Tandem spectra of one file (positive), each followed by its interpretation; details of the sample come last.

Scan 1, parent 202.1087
{161.082, 100} <C8H9N4+ loss of C2H3N>
{202.108, 13} <C10H12N5+ precursor>
{120.056, 13} <C6H6N3+ loss of C4H6N2>
{179.093, 12}
{73.029, 7}
{93.045, 6} <C5H5N2+ loss of C5H7N3>
Assignment: Ion formula C10H12N5+; adduct and structure open. RT = 13.6 min

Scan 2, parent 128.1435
{58.066, 100} <C3H8N+ loss of C5H10>
{83.086, 50} <C6H11+ loss of C2H7N>
{128.144, 47} <C8H18N+ precursor>
{111.092, 47}
{72.081, 45} <C4H10N+ loss of C4H8>
{55.055, 33} <C4H7+ loss of C4H11N>
{70.066, 18} <C4H8N+ loss of C4H10>
{58.030, 8}
{86.097, 7} <C5H12N+ loss of C3H6>
{57.071, 5} <C4H9+ loss of C4H9N>
Assignment: C8H18N+; most likely C8H17N as [M+H]+. No structure assigned. Class: Organonitrogen compounds. RT = 13.5 min.
Chance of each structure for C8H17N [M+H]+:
- N-ethylhex-2-en-1-amine, CCCC=CCNCC, p=0.10
- N,N,4-trimethylpent-3-en-1-amine, CC(C)=CCCN(C)C, p=0.08
- other, p=0.82

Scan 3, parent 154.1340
{98.072, 100} <C4H8N3+ loss of C4H8>
{57.045, 69} <C2H5N2+ loss of C6H11N>
{57.070, 26} <C4H9+ loss of C4H7N3>
{154.134, 12} <C8H16N3+ precursor>
{112.087, 12} <C5H10N3+ loss of C3H6>
{98.097, 11} <C6H12N+ loss of C2H4N2>
{111.092, 9} <C6H11N2+ loss of C2H5N>
{112.051, 9}
{81.045, 8} <C4H5N2+ loss of C4H11N>
{70.066, 7} <C4H8N+ loss of C4H8N2>
Assignment: C8H16N3+; most likely C8H15N3 as [M+H]+. No structure assigned. RT = 13.5 min

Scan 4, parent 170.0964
{170.096, 100} <C12H12N+ precursor>
{92.050, 14} <C6H6N+ loss of C6H6>
{93.058, 13} <C6H7N+•>
{98.072, 1}
{153.069, 1} <C12H9+ loss of NH3>
Assignment: Ion formula C12H12N+; adduct and structure open. Class: Benzene and substituted derivatives. RT = 13.5 min

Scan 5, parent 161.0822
{120.056, 100} <C6H6N3+ loss of C2H3N>
{79.030, 84} <C4H3N2+ loss of C4H6N2>
{161.082, 73} <C8H9N4+ precursor>
{68.050, 59} <C4H6N+ loss of C4H3N3>
{93.045, 50} <C5H5N2+ loss of C3H4N2>
{121.064, 20} <C6H7N3+•>
{134.071, 17} <C7H8N3+ loss of HCN>
{96.045, 7}
{119.061, 6} <C7H7N2+ loss of CH2N2>
{95.061, 6} <C5H7N2+ loss of C3H2N2>
Assignment: Ion formula C8H9N4+; adduct and structure open. RT = 13.5 min

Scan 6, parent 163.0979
{54.035, 100} <C3H4N+ loss of C5H7N3>
{81.045, 57} <C4H5N2+ loss of C4H6N2>
{122.072, 47} <C6H8N3+ loss of C2H3N>
{163.098, 39} <C8H11N4+ precursor>
{136.087, 14} <C7H10N3+ loss of HCN>
{148.087, 13}
{140.082, 13}
{122.048, 13}
{82.053, 9}
{95.061, 6} <C5H7N2+ loss of C3H4N2>
Assignment: Ion formula C8H11N4+; adduct and structure open. RT = 13.5 min

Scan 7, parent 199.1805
{74.097, 100} <C4H12N+ loss of C7H11NO>
{100.076, 33} <C5H10NO+ loss of C6H13N>
{199.181, 24} <C11H23N2O+ precursor>
{72.045, 7} <C3H6NO+ loss of C8H17N>
{83.086, 6} <C6H11+ loss of C5H12N2O>
Assignment: C11H23N2O+; most likely C11H22N2O as [M+H]+. No structure assigned. Class: Organic carbonic acids and derivatives. RT = 13.5 min.
Chance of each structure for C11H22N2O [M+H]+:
- 3-cyclohexyl-1,1-diethylurea, CCN(CC)C(=O)NC1CCCCC1, p=0.20
- other, p=0.80

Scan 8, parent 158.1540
{158.154, 100} <C9H20NO+ precursor>
{102.092, 52} <C5H12NO+ loss of C4H8>
{57.071, 29} <C4H9+ loss of C5H11NO>
{71.086, 8} <C5H11+ loss of C4H9NO>
{72.081, 3} <C4H10N+ loss of C5H10O>
{85.101, 3} <C6H13+ loss of C3H7NO>
Assignment: C9H20NO+; most likely C9H19NO as [M+H]+. No structure assigned. RT = 13.5 min

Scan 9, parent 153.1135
{112.087, 100} <C5H10N3+ loss of C2H3N>
{153.114, 67} <C7H13N4+ precursor>
{110.072, 37} <C5H8N3+ loss of C2H5N>
{111.092, 32} <C6H11N2+ loss of CH2N2>
{95.061, 28} <C5H7N2+ loss of C2H6N2>
{70.066, 27} <C4H8N+ loss of C3H5N3>
{111.080, 26}
{136.087, 24} <C7H10N3+ loss of NH3>
{85.077, 20} <C4H9N2+ loss of C3H4N2>
{71.061, 11} <C3H7N2+ loss of C4H6N2>
Assignment: Ion formula C7H13N4+; adduct and structure open. RT = 13.6 min

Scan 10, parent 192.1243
{110.097, 100} <C7H12N+ loss of C2H2N4>
{151.122, 48}
{192.124, 36} <C9H14N5+ precursor>
{110.071, 34} <C5H8N3+ loss of C4H6N2>
{83.086, 24} <C6H11+ loss of C3H3N5>
{150.102, 20} <C8H12N3+ loss of CH2N2>
{82.951, 19}
{109.076, 19} <C6H9N2+ loss of C3H5N3>
Assignment: C9H14N5+; most likely C9H13N5 as [M+H]+. No structure assigned. RT = 13.5 min

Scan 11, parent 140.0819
{98.072, 100} <C4H8N3+ loss of C2H2O>
{122.072, 57} <C6H8N3+ loss of H2O>
{140.082, 30} <C6H10N3O+ precursor>
{58.029, 20} <C2H4NO+ loss of C4H6N2>
{99.056, 12} <C4H7N2O+ loss of C2H3N>
{116.972, 12}
{58.066, 9} <C3H8N+ loss of C3H2N2O>
{57.045, 9} <C2H5N2+ loss of C4H5NO>
{71.061, 7} <C3H7N2+ loss of C3H3NO>
{95.061, 5} <C5H7N2+ loss of CH3NO>
Assignment: C6H10N3O+; most likely C6H9N3O as [M+H]+. No structure assigned. Class: Organonitrogen compounds. RT = 13.5 min.
Chance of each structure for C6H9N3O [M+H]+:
- N-(1-methylpyrazol-4-yl)acetamide, CC(=O)Nc1cnn(C)c1, p=0.07
- N-(2-methyl-1H-imidazol-5-yl)acetamide, CC(=O)Nc1cnc(C)[nH]1, p=0.06
- other, p=0.87

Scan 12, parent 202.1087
{161.082, 100} <C8H9N4+ loss of C2H3N>
{202.108, 16} <C10H12N5+ precursor>
{120.056, 13} <C6H6N3+ loss of C4H6N2>
{179.093, 10}
{73.029, 9}
{93.045, 5} <C5H5N2+ loss of C5H7N3>
{130.086, 4}
Assignment: Ion formula C10H12N5+; adduct and structure open. RT = 13.5 min

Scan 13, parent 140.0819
{98.072, 100} <C4H8N3+ loss of C2H2O>
{122.071, 56} <C6H8N3+ loss of H2O>
{140.082, 32} <C6H10N3O+ precursor>
{58.029, 21} <C2H4NO+ loss of C4H6N2>
{99.056, 14} <C4H7N2O+ loss of C2H3N>
{116.972, 10}
{57.045, 8} <C2H5N2+ loss of C4H5NO>
{58.066, 7} <C3H8N+ loss of C3H2N2O>
{95.061, 5} <C5H7N2+ loss of CH3NO>
{71.061, 5} <C3H7N2+ loss of C3H3NO>
Assignment: C6H10N3O+; most likely C6H9N3O as [M+H]+. No structure assigned. Class: Organonitrogen compounds. RT = 13.6 min.
Chance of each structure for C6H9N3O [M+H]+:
- N-(1-methylpyrazol-4-yl)acetamide, CC(=O)Nc1cnn(C)c1, p=0.07
- N-(2-methyl-1H-imidazol-5-yl)acetamide, CC(=O)Nc1cnc(C)[nH]1, p=0.06
- other, p=0.87

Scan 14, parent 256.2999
{256.300, 100} <C17H38N+ precursor>
{57.071, 27} <C4H9+ loss of C13H29N>
{71.086, 26} <C5H11+ loss of C12H27N>
{144.175, 24} <C9H22N+ loss of C8H16>
{100.112, 4} <C6H14N+ loss of C11H24>
{64.073, 2}
{108.097, 2}
{75.926, 2}
Assignment: Ion formula C17H38N+; adduct and structure open. Class: Organonitrogen compounds. RT = 13.5 min

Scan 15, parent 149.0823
{67.030, 100} <C3H3N2+ loss of C4H6N2>
{149.083, 18} <C7H9N4+ precursor>
{108.069, 17} <C6H8N2+•>
{122.072, 10} <C6H8N3+ loss of HCN>
{107.061, 4} <C6H7N2+ loss of CH2N2>
{121.028, 4}
{108.056, 4} <C5H6N3+ loss of C2H3N>
Assignment: Ion formula C7H9N4+; adduct and structure open. RT = 13.5 min

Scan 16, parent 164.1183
{164.118, 100} <C9H14N3+ precursor>
{123.092, 52} <C7H11N2+ loss of C2H3N>
{82.066, 21} <C5H8N+ loss of C4H6N2>
{54.034, 6} <C3H4N+ loss of C6H10N2>
{122.071, 4} <C6H8N3+ loss of C3H6>
{55.055, 3} <C4H7+ loss of C5H7N3>
{81.045, 3} <C4H5N2+ loss of C5H9N>
{55.038, 3}
{123.055, 2}
Assignment: Ion formula C9H14N3+; adduct and structure open. RT = 13.5 min

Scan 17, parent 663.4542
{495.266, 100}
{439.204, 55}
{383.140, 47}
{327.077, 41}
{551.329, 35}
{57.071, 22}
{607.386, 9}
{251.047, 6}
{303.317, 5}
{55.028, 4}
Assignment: Not annotated. RT = 13.6 min

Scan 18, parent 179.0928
{137.082, 100} <C6H9N4+ loss of C2H2O>
{95.061, 29} <C5H7N2+ loss of C3H4N2O>
{179.093, 13} <C8H11N4O+ precursor>
{56.014, 7} <C2H2NO+ loss of C6H9N3>
{68.050, 6} <C4H6N+ loss of C4H5N3O>
{120.056, 4} <C6H6N3+ loss of C2H5NO>
Assignment: Ion formula C8H11N4O+; adduct and structure open. RT = 13.5 min

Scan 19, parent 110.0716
{110.072, 100} <C5H8N3+ precursor>
{69.045, 17} <C3H5N2+ loss of C2H3N>
{68.050, 12} <C4H6N+ loss of CH2N2>
{83.061, 5} <C4H7N2+ loss of HCN>
{93.045, 4} <C5H5N2+ loss of NH3>
{56.050, 1} <C3H6N+ loss of C2H2N2>
{93.070, 1}
{67.030, 1} <C3H3N2+ loss of C2H5N>
Assignment: Ion formula C5H8N3+; adduct and structure open. RT = 13.5 min

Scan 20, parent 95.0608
{95.061, 100} <C5H7N2+ precursor>
{54.035, 21} <C3H4N+ loss of C2H3N>
{68.050, 20} <C4H6N+ loss of HCN>
{53.998, 11}
{78.034, 2} <C5H4N+ loss of NH3>
{67.055, 2}
{67.030, 2} <C3H3N2+ loss of C2H4>
{66.035, 1} <C4H4N+ loss of CH3N>
Assignment: Ion formula C5H7N2+; adduct and structure open. Class: Organonitrogen compounds. RT = 13.5 min

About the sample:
Source: Escherichia coli
Acquired on: Q Exactive HF
Study design: Native and non-targeted metabolomics of cell extracts from Synechococcus elongatus PCC 7942 and Escherichia coli, wild type versus a deletion of the cutA gene, extracted with 20% or 80% methanol. Media (BG11, LB) are included as controls.
Preparation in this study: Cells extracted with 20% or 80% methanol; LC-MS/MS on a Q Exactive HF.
Genotype: cutA deletion
Extract: 20% methanol
Study: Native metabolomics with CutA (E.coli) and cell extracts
Tags: Native metabolomics, CutA
